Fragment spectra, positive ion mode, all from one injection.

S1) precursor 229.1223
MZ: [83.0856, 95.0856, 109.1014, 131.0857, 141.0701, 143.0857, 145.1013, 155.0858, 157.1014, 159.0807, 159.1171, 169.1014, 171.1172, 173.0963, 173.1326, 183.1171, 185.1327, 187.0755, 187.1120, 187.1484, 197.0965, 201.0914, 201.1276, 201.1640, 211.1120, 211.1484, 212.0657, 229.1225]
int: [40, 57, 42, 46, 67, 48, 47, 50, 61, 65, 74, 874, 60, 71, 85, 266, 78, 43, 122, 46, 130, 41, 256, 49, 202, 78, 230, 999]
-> Composition C15H17O2+; not identified further. Confidence 1.00. Retention 1025 s.
Annotated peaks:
  m/z 83.0856 C6H11+
  m/z 95.0856 C7H11+
  m/z 109.1014 C8H13+
  m/z 131.0857 C10H11+ loss of C5H6O2
  m/z 141.0701 C11H9+ loss of C4H8O2
  m/z 143.0857 C11H11+ loss of C4H6O2
  m/z 145.1013 C11H13+ loss of C4H4O2
  m/z 155.0858 C12H11+ loss of C3H6O2
  m/z 157.1014 C12H13+ loss of C3H4O2
  m/z 159.0807 C11H11O+ loss of C4H6O
  m/z 159.1171 C12H15+ loss of C3H2O2
  m/z 169.1014 C13H13+ loss of C2H4O2
  m/z 171.1172 C13H15+ loss of C2H2O2
  m/z 173.0963 C12H13O+ loss of C3H4O
  m/z 173.1326 C13H17+ loss of C2O2
  m/z 183.1171 C14H15+ loss of CH2O2
  m/z 185.1327 C14H17+ loss of CO2
  m/z 187.0755 C12H11O2+ loss of C3H6
  m/z 187.1120 C13H15O+ loss of C2H2O
  m/z 197.0965 C14H13O+ loss of CH4O
  m/z 201.0914 C13H13O2+ loss of C2H4
  m/z 201.1276 C14H17O+ loss of CO
  m/z 211.1120 C15H15O+ loss of H2O
  m/z 229.1225 C15H17O2+ (precursor)

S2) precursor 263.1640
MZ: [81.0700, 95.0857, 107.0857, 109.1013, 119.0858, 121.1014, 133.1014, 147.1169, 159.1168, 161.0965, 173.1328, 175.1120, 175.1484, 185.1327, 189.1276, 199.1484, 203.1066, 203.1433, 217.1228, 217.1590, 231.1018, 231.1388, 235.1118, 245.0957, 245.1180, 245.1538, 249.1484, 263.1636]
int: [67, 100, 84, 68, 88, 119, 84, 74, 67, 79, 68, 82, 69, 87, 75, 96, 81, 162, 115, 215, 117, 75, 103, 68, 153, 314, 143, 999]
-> Composition C16H23O3+; not identified further. Confidence 1.00. Retention 1025 s.
Annotated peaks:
  m/z 81.0700 C6H9+
  m/z 95.0857 C7H11+
  m/z 107.0857 C8H11+
  m/z 109.1013 C8H13+
  m/z 119.0858 C9H11+
  m/z 121.1014 C9H13+
  m/z 133.1014 C10H13+
  m/z 147.1169 C11H15+
  m/z 159.1168 C12H15+
  m/z 161.0965 C11H13O+
  m/z 173.1328 C13H17+ loss of C3H6O3
  m/z 175.1120 C12H15O+ loss of C4H8O2
  m/z 175.1484 C13H19+ loss of C3H4O3
  m/z 185.1327 C14H17+ loss of C2H6O3
  m/z 189.1276 C13H17O+ loss of C3H6O2
  m/z 199.1484 C15H19+ loss of CH2O2 + H2O
  m/z 203.1066 C13H15O2+ loss of C3H8O
  m/z 203.1433 C14H19O+ loss of C2H4O2
  m/z 217.1228 C14H17O2+ loss of C2H6O
  m/z 217.1590 C15H21O+ loss of CH2O2
  m/z 231.1388 C15H19O2+ loss of CH4O
  m/z 245.1538 C16H21O2+ loss of H2O
  m/z 249.1484 C15H21O3+ loss of CH2
  m/z 263.1636 C16H23O3+ (precursor)

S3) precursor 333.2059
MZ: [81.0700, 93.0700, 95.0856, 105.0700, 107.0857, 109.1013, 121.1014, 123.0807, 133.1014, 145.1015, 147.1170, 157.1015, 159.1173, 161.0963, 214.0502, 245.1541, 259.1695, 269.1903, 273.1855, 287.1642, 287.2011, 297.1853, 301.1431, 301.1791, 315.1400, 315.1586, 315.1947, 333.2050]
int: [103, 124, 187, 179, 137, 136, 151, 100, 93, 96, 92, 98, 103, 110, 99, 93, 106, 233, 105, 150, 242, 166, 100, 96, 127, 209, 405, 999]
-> Composition C20H29O4+; not identified further. Confidence 0.99. Retention 1026 s.
Annotated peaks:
  m/z 81.0700 C6H9+
  m/z 93.0700 C7H9+
  m/z 95.0856 C7H11+
  m/z 105.0700 C8H9+
  m/z 107.0857 C8H11+
  m/z 109.1013 C8H13+
  m/z 121.1014 C9H13+
  m/z 123.0807 C8H11O+
  m/z 133.1014 C10H13+
  m/z 145.1015 C11H13+
  m/z 147.1170 C11H15+
  m/z 157.1015 C12H13+
  m/z 159.1173 C12H15+
  m/z 161.0963 C11H13O+
  m/z 245.1541 C16H21O2+ loss of C4H8O2
  m/z 259.1695 C17H23O2+ loss of C3H6O2
  m/z 269.1903 C19H25O+ loss of CH2O2 + H2O
  m/z 273.1855 C18H25O2+ loss of C2H4O2
  m/z 287.1642 C18H23O3+ loss of C2H6O
  m/z 287.2011 C19H27O2+ loss of CH2O2
  m/z 297.1853 C20H25O2+ loss of 2 H2O
  m/z 301.1791 C19H25O3+ loss of CH4O
  m/z 315.1947 C20H27O3+ loss of H2O
  m/z 333.2050 C20H29O4+ (precursor)

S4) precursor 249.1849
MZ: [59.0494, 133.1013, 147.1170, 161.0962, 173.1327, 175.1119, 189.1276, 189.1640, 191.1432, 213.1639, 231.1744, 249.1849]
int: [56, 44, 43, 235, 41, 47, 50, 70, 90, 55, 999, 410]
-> Ion C16H25O2+, likely [M+H]+ of C16H24O2; structure open. Confidence 0.98. Retention 1027 s.
Annotated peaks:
  m/z 59.0494 C3H7O+
  m/z 133.1013 C10H13+
  m/z 147.1170 C11H15+
  m/z 161.0962 C11H13O+ loss of C5H12O
  m/z 173.1327 C13H17+ loss of C3H8O2
  m/z 175.1119 C12H15O+ loss of C4H10O
  m/z 189.1276 C13H17O+ loss of C3H8O
  m/z 189.1640 C14H21+ loss of C2H4O2
  m/z 191.1432 C13H19O+ loss of C3H6O
  m/z 213.1639 C16H21+ loss of 2 H2O
  m/z 231.1744 C16H23O+ loss of H2O
  m/z 249.1849 C16H25O2+ (precursor)
Structure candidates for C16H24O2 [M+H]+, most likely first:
  CC1=C2CC3CC(CO)C(C)C2(CC1=O)C3(C)C (0.06)
  CCCC1CCC2=C(CCC3(C)C2=CCC3O)O1 (0.06)
  CC1(C)CCCC2(C)C1=CC(=O)C1(C)OCCC21 (0.04)
  other (0.84)

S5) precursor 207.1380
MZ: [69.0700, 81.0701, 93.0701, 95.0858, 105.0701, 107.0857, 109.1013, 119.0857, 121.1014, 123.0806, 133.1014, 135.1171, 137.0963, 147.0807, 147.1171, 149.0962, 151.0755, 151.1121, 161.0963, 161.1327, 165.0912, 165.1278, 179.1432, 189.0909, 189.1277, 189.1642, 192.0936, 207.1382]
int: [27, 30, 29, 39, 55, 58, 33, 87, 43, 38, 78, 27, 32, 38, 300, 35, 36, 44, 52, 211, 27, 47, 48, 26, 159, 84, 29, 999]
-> Composition C13H19O2+; not identified further. Confidence 1.00. Retention 1028 s.
Annotated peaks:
  m/z 69.0700 C5H9+
  m/z 81.0701 C6H9+
  m/z 93.0701 C7H9+
  m/z 95.0858 C7H11+
  m/z 105.0701 C8H9+
  m/z 107.0857 C8H11+
  m/z 109.1013 C8H13+ loss of C5H6O2
  m/z 119.0857 C9H11+ loss of C4H8O2
  m/z 121.1014 C9H13+ loss of C4H6O2
  m/z 123.0806 C8H11O+ loss of C5H8O
  m/z 133.1014 C10H13+ loss of C3H6O2
  m/z 135.1171 C10H15+ loss of C3H4O2
  m/z 137.0963 C9H13O+ loss of C4H6O
  m/z 147.0807 C10H11O+ loss of C3H8O
  m/z 147.1171 C11H15+ loss of C2H4O2
  m/z 149.0962 C10H13O+ loss of C3H6O
  m/z 151.0755 C9H11O2+ loss of C4H8
  m/z 151.1121 C10H15O+ loss of C3H4O
  m/z 161.0963 C11H13O+ loss of C2H6O
  m/z 161.1327 C12H17+ loss of CH2O2
  m/z 165.0912 C10H13O2+ loss of C3H6
  m/z 165.1278 C11H17O+ loss of C2H2O
  m/z 179.1432 C12H19O+ loss of CO
  m/z 189.1277 C13H17O+ loss of H2O
  m/z 207.1382 C13H19O2+ (precursor)

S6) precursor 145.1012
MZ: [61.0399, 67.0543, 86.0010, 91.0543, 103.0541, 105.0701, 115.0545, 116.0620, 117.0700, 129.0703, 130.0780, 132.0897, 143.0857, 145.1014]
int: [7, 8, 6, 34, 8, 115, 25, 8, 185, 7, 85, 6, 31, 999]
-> Composition C11H13+; not identified further. Confidence 1.00. Retention 1030 s.
Annotated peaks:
  m/z 67.0543 C5H7+ loss of C6H6
  m/z 91.0543 C7H7+ loss of C4H6
  m/z 103.0541 C8H7+ loss of C3H6
  m/z 105.0701 C8H9+ loss of C3H4
  m/z 115.0545 C9H7+ loss of C2H6
  m/z 117.0700 C9H9+ loss of C2H4
  m/z 130.0780 C10H10+•
  m/z 145.1014 C11H13+ (precursor)

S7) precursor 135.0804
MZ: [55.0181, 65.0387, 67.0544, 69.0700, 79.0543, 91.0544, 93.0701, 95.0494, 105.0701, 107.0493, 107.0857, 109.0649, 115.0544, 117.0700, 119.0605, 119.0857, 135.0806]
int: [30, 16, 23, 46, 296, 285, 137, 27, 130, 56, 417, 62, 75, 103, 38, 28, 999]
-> Composition C9H11O+; not identified further. Confidence 1.00. Retention 1030 s.
Annotated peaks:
  m/z 55.0181 C3H3O+ loss of C6H8
  m/z 67.0544 C5H7+ loss of C4H4O
  m/z 69.0700 C5H9+ loss of C4H2O
  m/z 79.0543 C6H7+ loss of C3H4O
  m/z 91.0544 C7H7+ loss of C2H4O
  m/z 93.0701 C7H9+ loss of C2H2O
  m/z 95.0494 C6H7O+ loss of C3H4
  m/z 105.0701 C8H9+ loss of CH2O
  m/z 107.0493 C7H7O+ loss of C2H4
  m/z 107.0857 C8H11+ loss of CO
  m/z 109.0649 C7H9O+ loss of C2H2
  m/z 117.0700 C9H9+ loss of H2O
  m/z 135.0806 C9H11O+ (precursor)

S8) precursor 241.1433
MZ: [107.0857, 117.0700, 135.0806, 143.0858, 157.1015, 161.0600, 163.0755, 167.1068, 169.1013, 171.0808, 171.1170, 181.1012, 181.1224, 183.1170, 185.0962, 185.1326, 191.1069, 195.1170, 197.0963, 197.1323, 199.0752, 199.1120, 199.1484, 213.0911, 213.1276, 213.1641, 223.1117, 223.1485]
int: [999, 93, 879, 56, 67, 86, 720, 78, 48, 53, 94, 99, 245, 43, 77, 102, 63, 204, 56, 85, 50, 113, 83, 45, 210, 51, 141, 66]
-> Ion C13H21O4+, likely [M+H]+ of C13H20O4; structure open. Confidence 0.93. Retention 1031 s.
Annotated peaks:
  m/z 107.0857 C8H11+
  m/z 117.0700 C9H9+
  m/z 135.0806 C9H11O+
  m/z 143.0858 C11H11+ loss of C2H10O4
  m/z 157.1015 C12H13+ loss of CH8O4
  m/z 161.0600 C10H9O2+ loss of C3H12O2
  m/z 163.0755 C10H11O2+ loss of C3H10O2
  m/z 167.1068 C10H15O2+ loss of C3H6O2
  m/z 169.1013 C13H13+ loss of H8O4
  m/z 171.0808 C12H11O+ loss of CH10O3
  m/z 181.1224 C11H17O2+ loss of C2H4O2
  m/z 191.1069 C12H15O2+ loss of CH6O2

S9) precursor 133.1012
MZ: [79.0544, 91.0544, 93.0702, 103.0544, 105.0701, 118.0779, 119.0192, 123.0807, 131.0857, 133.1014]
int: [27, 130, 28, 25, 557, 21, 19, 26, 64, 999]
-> Composition C10H13+; not identified further. Confidence 1.00. Retention 1031 s.
Annotated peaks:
  m/z 79.0544 C6H7+ loss of C4H6
  m/z 91.0544 C7H7+ loss of C3H6
  m/z 93.0702 C7H9+ loss of C3H4
  m/z 103.0544 C8H7+ loss of C2H6
  m/z 105.0701 C8H9+ loss of C2H4
  m/z 133.1014 C10H13+ (precursor)

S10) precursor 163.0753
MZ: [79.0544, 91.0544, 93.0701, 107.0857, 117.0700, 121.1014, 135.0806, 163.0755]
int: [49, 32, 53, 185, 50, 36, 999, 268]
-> Composition C10H11O2+; not identified further. Confidence 1.00. Co-elutes with S8, which gives this ion as a fragment: possibly formed in the source. Retention 1031 s.
Annotated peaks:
  m/z 79.0544 C6H7+ loss of C4H4O2
  m/z 93.0701 C7H9+ loss of C3H2O2
  m/z 107.0857 C8H11+ loss of C2O2
  m/z 117.0700 C9H9+ loss of CH2O2
  m/z 135.0806 C9H11O+ loss of CO
  m/z 163.0755 C10H11O2+ (precursor)

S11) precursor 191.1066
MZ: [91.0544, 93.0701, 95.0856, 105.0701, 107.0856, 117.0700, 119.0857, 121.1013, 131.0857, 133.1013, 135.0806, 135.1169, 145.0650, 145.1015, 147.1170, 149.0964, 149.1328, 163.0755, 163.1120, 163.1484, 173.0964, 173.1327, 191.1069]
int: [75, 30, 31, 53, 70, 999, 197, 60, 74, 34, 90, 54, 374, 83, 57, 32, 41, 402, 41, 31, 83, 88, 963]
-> Composition C12H15O2+; not identified further. Confidence 1.00. Retention 1033 s.
Annotated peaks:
  m/z 91.0544 C7H7+
  m/z 105.0701 C8H9+ loss of C4H6O2
  m/z 107.0856 C8H11+ loss of C4H4O2
  m/z 117.0700 C9H9+ loss of C3H6O2
  m/z 119.0857 C9H11+ loss of C3H4O2
  m/z 121.1013 C9H13+ loss of C3H2O2
  m/z 131.0857 C10H11+ loss of C2H4O2
  m/z 135.0806 C9H11O+ loss of C3H4O
  m/z 135.1169 C10H15+ loss of C2O2
  m/z 145.0650 C10H9O+ loss of C2H6O
  m/z 145.1015 C11H13+ loss of CH2O2
  m/z 147.1170 C11H15+ loss of CO2
  m/z 163.0755 C10H11O2+ loss of C2H4
  m/z 163.1120 C11H15O+ loss of CO
  m/z 173.0964 C12H13O+ loss of H2O
  m/z 191.1069 C12H15O2+ (precursor)

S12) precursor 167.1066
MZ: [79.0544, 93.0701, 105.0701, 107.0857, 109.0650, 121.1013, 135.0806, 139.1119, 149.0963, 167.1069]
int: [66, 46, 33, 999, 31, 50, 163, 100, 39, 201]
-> Composition C10H15O2+; not identified further. Confidence 1.00. Retention 1034 s.
Annotated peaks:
  m/z 79.0544 C6H7+ loss of C4H8O2
  m/z 93.0701 C7H9+ loss of C3H6O2
  m/z 107.0857 C8H11+ loss of C2H4O2
  m/z 121.1013 C9H13+ loss of CH2O2
  m/z 135.0806 C9H11O+ loss of CH4O
  m/z 139.1119 C9H15O+ loss of CO
  m/z 167.1069 C10H15O2+ (precursor)

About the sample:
Mass spectrometer: Q Exactive HF
Run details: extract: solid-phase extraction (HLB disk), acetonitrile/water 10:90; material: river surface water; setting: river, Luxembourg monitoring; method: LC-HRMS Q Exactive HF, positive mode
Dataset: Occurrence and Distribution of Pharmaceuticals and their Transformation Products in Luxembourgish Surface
Tags: non-target screening, MetFrag, open source, cheminformatics, transformation products, HRMS
